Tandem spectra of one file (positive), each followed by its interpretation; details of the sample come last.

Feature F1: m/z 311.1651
161.096 999 C11H13O+ (*C(=O)c1ccc(C(C)(C)C)cc1)
135.044 755 C8H7O2+ methylenedioxybenzyl or methoxybenzoyl
311.163 358 C20H23O3+ precursor
162.102 114
162.097 88
201.166 76
136.051 72
177.052 70
66.011 58
309.131 56
146.079 53
95.088 46
97.100 42 C7H13+
286.101 42
246.126 41
136.064 40
163.148 40
147.042 39
191.914 35
173.115 34
255.101 34
291.134 33
203.115 31
309.194 31
Call: Best structure, with high confidence: Avobenzone, COc1ccc(C(=O)CC(=O)c2ccc(C(C)(C)C)cc2)cc1 (C20H22O3, [M+H]+). Class: Linear 1,3-diarylpropanoids. Confidence 0.92. Observed at 645 s.
Possible structures for C20H22O3 [M+H]+ (probability): Avobenzone, COc1ccc(C(=O)CC(=O)c2ccc(C(C)(C)C)cc2)cc1 (0.92) | other (0.08)

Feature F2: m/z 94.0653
94.065 999 C6H8N+ precursor
53.039 131 C4H5+ loss of C2H3N
78.034 48 C5H4N+ loss of CH4
92.050 44
51.023 32 C4H3+ loss of C2H5N
67.056 23
79.038 21
65.039 14 C5H5+ loss of CH3N
54.034 14 C3H4N+ loss of C3H4
82.014 14
71.026 10
52.030 7
74.016 7
84.039 7
Call: Composition C6H8N+; not identified further. Class: Pyridines and derivatives. Confidence 1.00. Observed at 653 s.

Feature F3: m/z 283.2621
83.085 999 C6H11+
97.100 957 C7H13+
135.115 861
121.101 843 C9H13+
107.085 784 C8H11+
88.076 736
149.132 706 C11H17+
95.086 700 C7H11+
109.102 682 C8H13+
85.100 670 C6H13+
111.080 586 C7H11O+
81.069 515 C6H9+
153.126 443
163.145 437
247.242 413 C18H31+ loss of 2 H2O
79.054 401 C6H7+
97.064 389 C6H9O+
93.069 383 C7H9+
125.093 383
69.069 365 C5H9+
98.106 365
161.103 359
55.053 353 C4H7+
165.131 341
264.207 293
114.092 287
96.093 281
102.091 281
239.157 275
128.110 269
57.072 257
223.199 257
111.121 251
123.117 227 C9H15+
67.055 221 C5H7+
137.133 221 C10H17+
Call: Composition C18H35O2+; not identified further. Confidence 1.00. Observed at 655 s.

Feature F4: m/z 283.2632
97.102 999 C7H13+
83.085 844 C6H11+
95.085 719 C7H11+
135.116 623
109.101 552 C8H13+
55.054 443 C4H7+
139.111 435 C9H15O+
149.131 430
97.065 414 C6H9O+
69.069 405 C5H9+
121.100 393 C9H13+
81.070 360 C6H9+
79.055 351 C6H7+
57.070 322 C4H9+
93.071 305 C7H9+
111.116 305 C8H15+
59.079 293
107.085 293 C8H11+
109.070 268
133.112 259
89.075 247
102.091 247
125.095 234 C8H13O+
71.085 222 C5H11+
88.075 222
247.240 222 C18H31+ loss of 2 H2O
149.145 217
195.195 209
126.140 188
116.107 184
161.107 184
119.092 171
100.077 167
101.043 167
161.099 163
177.164 163
Call: Composition C18H35O2+; not identified further. Confidence 1.00. Observed at 656 s.

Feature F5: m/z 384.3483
338.342 999 C22H44NO+ loss of CH2O2
339.351 234
97.101 157 C7H13+
321.322 140
109.102 127 C8H13+
83.085 123 C6H11+
57.070 116 C4H9+
121.100 94
95.086 90 C7H11+
114.090 90 C6H12NO+
100.076 87 C5H10NO+
303.303 77 C22H39+ loss of CH7NO3
135.117 76 C10H15+
111.118 75 C8H15+
184.170 72 C11H22NO+
97.065 65 C6H9O+
81.069 62 C6H9+
125.133 62 C9H17+
69.070 59 C5H9+
107.086 58 C8H11+
149.134 58
303.314 58
86.059 56 C4H8NO+
111.081 54 C7H11O+
55.054 52 C4H7+
125.098 48
128.110 46
142.120 45
322.316 45
93.069 44 C7H9+
156.146 39
226.219 38
198.184 38
156.139 37
240.232 35
85.102 33
Call: Likely formula C23H45NO3 ([M+H]+, ion C23H46NO3+). Confidence 0.97. Observed at 658 s.

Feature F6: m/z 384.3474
338.341 999 C22H44NO+ loss of CH2O2
339.346 234
321.316 174 C22H41O+ loss of CH5NO2
97.101 158 C7H13+
83.085 142 C6H11+
57.070 80 C4H9+
97.064 74 C6H9O+
114.092 74 C6H12NO+
95.086 71 C7H11+
303.307 69
69.070 65 C5H9+
121.101 60 C9H13+
135.116 58 C10H15+
109.101 58 C8H13+
100.076 58 C5H10NO+
81.070 56 C6H9+
111.116 52 C8H15+
128.106 45
107.085 45 C8H11+
55.054 43 C4H7+
111.080 42 C7H11O+
93.070 37
322.320 37
142.122 32
149.133 31
71.085 30
Call: Likely formula C23H45NO3 ([M+H]+, ion C23H46NO3+). Confidence 0.95. Observed at 659 s.
Possible structures for C23H45NO3 [M+H]+ (probability): 23-amino-23-oxotricosanoic acid, NC(=O)CCCCCCCCCCCCCCCCCCCCCC(=O)O (0.14) | other (0.86)

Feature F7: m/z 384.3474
338.341 999 C22H44NO+ loss of CH2O2
339.344 244
321.314 174 C22H41O+ loss of CH5NO2
97.101 140 C7H13+
57.070 115 C4H9+
83.085 102 C6H11+
69.069 81 C5H9+
95.085 72 C7H11+
303.306 69 C22H39+ loss of CH7NO3
55.054 63 C4H7+
100.075 62 C5H10NO+
111.117 52 C8H15+
109.101 51 C8H13+
135.117 51 C10H15+
71.086 45 C5H11+
114.091 44 C6H12NO+
121.101 44 C9H13+
81.070 42 C6H9+
97.065 41 C6H9O+
322.317 40
93.070 40
107.086 39
128.106 38
111.081 33
Call: Likely formula C23H45NO3 ([M+H]+, ion C23H46NO3+). Confidence 0.99. Observed at 660 s.

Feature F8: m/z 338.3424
338.340 999 C22H44NO+ precursor
97.102 691 C7H13+
83.085 586 C6H11+
95.085 479 C7H11+
81.070 431 C6H9+
57.070 419 C4H9+
321.317 402 C22H41O+ loss of NH3
111.117 400 C8H15+
135.117 367 C10H15+
121.102 354 C9H13+
114.091 340 C6H12NO+
55.054 327 C4H7+
100.076 316 C5H10NO+
93.070 314 C7H9+
303.305 272 C22H39+ loss of H2O + NH3
109.101 265 C8H13+
97.065 244 C6H9O+
107.086 230 C8H11+
86.061 226 C4H8NO+
128.107 217 C7H14NO+
69.070 206 C5H9+
111.079 201
163.148 184 C12H19+
125.097 181 C8H13O+
85.101 174 C6H13+
123.116 172 C9H15+
149.132 171 C11H17+
198.186 163 C12H24NO+
142.123 153 C8H16NO+
139.111 149 C9H15O+
240.234 138
226.226 129
71.086 127 C5H11+
170.155 116 C10H20NO+
137.132 104 C10H17+
125.133 98 C9H17+
Call: Composition C22H44NO+; not identified further. Class: Fatty Acyls. Confidence 1.00. Observed at 660 s.

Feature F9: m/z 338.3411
338.341 999 C22H44NO+ precursor
97.101 861 C7H13+
83.085 521 C6H11+
95.085 510 C7H11+
55.054 504 C4H7+
321.322 474
111.117 447 C8H15+
114.092 431 C6H12NO+
81.069 397 C6H9+
109.101 380 C8H13+
135.117 376 C10H15+
57.070 332 C4H9+
303.306 323 C22H39+ loss of H2O + NH3
100.076 321 C5H10NO+
69.070 308 C5H9+
121.101 295 C9H13+
149.132 288 C11H17+
125.095 269 C8H13O+
107.087 260
111.081 258 C7H11O+
128.107 252 C7H14NO+
123.117 249 C9H15+
93.069 206 C7H9+
125.132 194 C9H17+
71.086 183 C5H11+
142.122 179 C8H16NO+
156.136 176
170.158 170
322.314 152
85.101 145 C6H13+
97.064 145 C6H9O+
184.171 126
177.166 125
139.115 119
212.202 108 C13H26NO+
191.183 107
Call: Composition C22H44NO+; not identified further. Class: Fatty Acyls. Confidence 0.93. Observed at 661 s.

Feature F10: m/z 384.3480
338.343 999 C22H44NO+ loss of CH2O2
339.345 261
321.316 172 C22H41O+ loss of CH5NO2
97.101 170 C7H13+
83.086 142 C6H11+
100.076 131 C5H10NO+
95.085 116 C7H11+
303.304 106 C22H39+ loss of CH7NO3
135.117 98 C10H15+
109.102 90 C8H13+
114.091 85 C6H12NO+
111.117 83 C8H15+
111.081 80 C7H11O+
121.101 75 C9H13+
107.086 74 C8H11+
81.070 60 C6H9+
55.055 57 C4H7+
69.069 57 C5H9+
128.107 54 C7H14NO+
57.069 48 C4H9+
86.059 47 C4H8NO+
97.066 46
322.316 46
184.173 42
142.130 40
322.327 40
149.136 39
170.155 39
125.097 37
340.344 37
86.098 37
125.132 35
254.250 34
93.070 33
105.071 33
198.182 32
Call: Likely formula C23H45NO3 ([M+H]+, ion C23H46NO3+). Confidence 0.98. Observed at 670 s.

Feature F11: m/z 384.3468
338.341 999 C22H44NO+ loss of CH2O2
339.346 270
321.314 191 C22H41O+ loss of CH5NO2
97.101 187 C7H13+
83.086 130 C6H11+
303.306 126 C22H39+ loss of CH7NO3
100.077 112
109.101 109 C8H13+
121.102 108 C9H13+
114.092 107 C6H12NO+
95.085 80 C7H11+
125.132 77 C9H17+
135.117 76 C10H15+
81.069 73 C6H9+
57.070 72 C4H9+
142.120 70
111.117 68 C8H15+
128.109 65
125.095 55 C8H13O+
107.087 51
111.080 50 C7H11O+
198.184 50 C12H24NO+
85.102 48 C6H13+
69.070 47 C5H9+
163.148 47 C12H19+
79.055 45 C6H7+
184.176 43
254.250 43
97.065 41 C6H9O+
320.341 41
322.322 40
123.117 39
149.133 39
282.280 38
153.127 36
170.161 35
Call: Likely formula C23H45NO3 ([M+H]+, ion C23H46NO3+). Confidence 0.98. Observed at 671 s.

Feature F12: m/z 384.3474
338.342 999 C22H44NO+ loss of CH2O2
339.354 225
321.317 195 C22H41O+ loss of CH5NO2
83.085 181 C6H11+
97.102 163 C7H13+
303.306 139 C22H39+ loss of CH7NO3
95.085 107 C7H11+
111.117 96 C8H15+
114.091 92 C6H12NO+
111.080 89 C7H11O+
100.075 83 C5H10NO+
85.102 78 C6H13+
57.070 76 C4H9+
128.107 74 C7H14NO+
121.101 70 C9H13+
81.071 69
149.134 67
135.116 65 C10H15+
142.123 59 C8H16NO+
322.337 58
86.060 55 C4H8NO+
340.374 52
226.217 48 C14H28NO+
93.069 47 C7H9+
69.070 46 C5H9+
125.132 46 C9H17+
123.117 45 C9H15+
296.333 42 C20H42N+ loss of C3H4O3
97.065 40 C6H9O+
384.350 40 C23H46NO3+ precursor
125.095 39
184.176 38
177.165 37
109.103 36
163.150 35
170.153 35
Call: Likely formula C23H45NO3 ([M+H]+, ion C23H46NO3+). Confidence 0.99. Observed at 672 s.

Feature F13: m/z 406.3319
406.330 999 C25H44NO3+ precursor
360.323 671 C24H42NO+ loss of CH2O2
361.325 166
107.087 126
337.299 114
218.050 97
361.351 90
105.073 82
147.116 72 C11H15+
187.056 71
146.113 67
175.148 61 C13H19+
195.125 57
229.140 57
243.217 55
157.101 51 C12H13+
404.326 51
148.105 50
358.321 50
373.127 50
255.169 48
83.087 46 C6H11+
119.085 46 C9H11+
121.099 46
213.092 44
137.059 42 C8H9O2+
147.149 42
362.332 42
99.043 40
136.124 40
159.118 38
389.341 38
201.094 36
342.094 36
55.053 34
95.085 34 C7H11+
Call: Composition C25H44NO3+; not identified further. Confidence 0.94. Observed at 672 s.
Possible structures (probability): Minaxolone, CCOC1CC2(C)C(CCC3C4CCC(C(C)=O)C4(C)CC(N(C)C)C32)CC1O as [M+H]+ (0.30) | COC1CC2C3CCC(C(C)COC(C)=O)C3(C)CCC2C2(C)CCC3CC312 as [M+NH4]+ (0.03) | other (0.67)

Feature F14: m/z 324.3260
324.328 999 C21H42NO+ precursor
110.097 320 C7H12N+
96.080 115 C6H10N+
108.081 100 C7H10N+
57.070 83 C4H9+
60.045 80 C2H6NO+
82.064 80 C5H8N+
95.085 74 C7H11+
97.090 74
83.085 71 C6H11+
109.100 67
282.316 62 C19H40N+ loss of C2H2O
81.069 52 C6H9+
84.081 49 C5H10N+
100.077 46
111.098 46
140.025 46
97.103 44
69.069 41 C5H9+
306.315 37 C21H40N+ loss of H2O
95.073 33
152.143 33 C10H18N+
124.110 33
163.150 31
123.114 28
125.134 27
56.050 22 C3H6N+
151.152 22
194.191 22 C13H24N+
177.087 21
72.082 20 C4H10N+
94.065 20 C6H8N+
85.024 18
54.948 17
93.069 17
137.134 17
Call: Ion formula probably C21H42NO+. Confidence 0.65. Observed at 674 s.

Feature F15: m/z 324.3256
324.325 999
110.096 232 C7H12N+
100.075 63 C5H10NO+
57.070 59 C4H9+
82.064 59 C5H8N+
97.089 58
95.086 53 C7H11+
96.080 50 C6H10N+
282.309 46
84.082 44
108.080 39 C7H10N+
55.054 39 C4H7+
81.069 34 C6H9+
97.101 30 C7H13+
111.114 29
91.058 28
322.319 27
109.103 26
308.351 26
69.069 24 C5H9+
166.156 24
114.095 22
111.120 22
95.074 21
285.275 21
282.326 19
240.246 17
60.044 17 C2H6NO+
85.100 17 C6H13+
121.102 17 C9H13+
83.952 16
107.083 16
124.110 16
124.118 16
83.086 16 C6H11+
93.071 15
Call: Ion formula probably C21H42NO+. Confidence 0.65. Observed at 675 s.

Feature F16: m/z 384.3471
338.340 999 C22H44NO+ loss of CH2O2
339.346 274
97.101 260 C7H13+
321.318 246
95.087 205
83.085 155 C6H11+
111.080 116 C7H11O+
107.088 112
303.311 80
100.076 77 C5H10NO+
111.117 71 C8H15+
57.071 65 C4H9+
125.132 65 C9H17+
93.069 62 C7H9+
239.915 62
109.101 62 C8H13+
86.063 59
114.093 59
81.070 59 C6H9+
184.175 58
135.122 57
121.100 56
254.250 56
121.106 55
212.213 54
97.064 53 C6H9O+
128.104 53
142.123 53 C8H16NO+
153.167 51
111.123 50
85.101 47 C6H13+
114.099 47
193.801 46
226.221 46
254.261 46
212.198 44
Call: Likely formula C23H45NO3 ([M+H]+, ion C23H46NO3+). Confidence 0.96. Observed at 681 s.

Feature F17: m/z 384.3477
338.343 999 C22H44NO+ loss of CH2O2
97.101 190 C7H13+
339.348 186
321.313 152 C22H41O+ loss of CH5NO2
321.326 150
95.085 149 C7H11+
128.109 146
83.086 127 C6H11+
121.100 116 C9H13+
81.070 115 C6H9+
100.076 96 C5H10NO+
97.065 89 C6H9O+
109.101 87 C8H13+
135.116 82 C10H15+
111.082 79
111.116 73 C8H15+
142.124 67
139.115 64
123.118 62
107.086 61 C8H11+
303.315 61
322.323 60
93.071 55
55.054 52 C4H7+
322.177 51
86.060 50 C4H8NO+
303.304 50 C22H39+ loss of CH7NO3
212.207 49
85.100 48 C6H13+
126.143 48
149.132 48 C11H17+
205.203 46
114.090 45
156.142 44
226.216 44 C14H28NO+
157.106 43
Call: Likely formula C23H45NO3 ([M+H]+, ion C23H46NO3+). Confidence 0.97. Observed at 682 s.

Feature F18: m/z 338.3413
338.342 999 C22H44NO+ precursor
97.101 474 C7H13+
83.086 374 C6H11+
321.316 314 C22H41O+ loss of NH3
95.086 302 C7H11+
111.117 296 C8H15+
109.101 288 C8H13+
57.070 274 C4H9+
114.091 258 C6H12NO+
55.054 251 C4H7+
303.305 239 C22H39+ loss of H2O + NH3
69.070 227 C5H9+
135.116 225 C10H15+
81.070 195 C6H9+
100.076 182 C5H10NO+
111.081 161 C7H11O+
107.085 155 C8H11+
149.133 142 C11H17+
86.060 135 C4H8NO+
128.107 131 C7H14NO+
97.064 123 C6H9O+
121.102 117 C9H13+
93.070 107 C7H9+
156.138 105 C9H18NO+
170.155 103 C10H20NO+
163.147 99 C12H19+
304.307 97
142.123 92 C8H16NO+
125.133 91 C9H17+
123.117 91 C9H15+
125.096 89 C8H13O+
184.171 87
322.324 85
177.163 74 C13H21+
139.113 73 C9H15O+
212.203 70
Call: Composition C22H44NO+; not identified further. Class: Fatty Acyls. Confidence 1.00. Observed at 686 s.

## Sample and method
Source: Dictyotales
Instrument: UHPLC-ESI-MS qTof
Preparation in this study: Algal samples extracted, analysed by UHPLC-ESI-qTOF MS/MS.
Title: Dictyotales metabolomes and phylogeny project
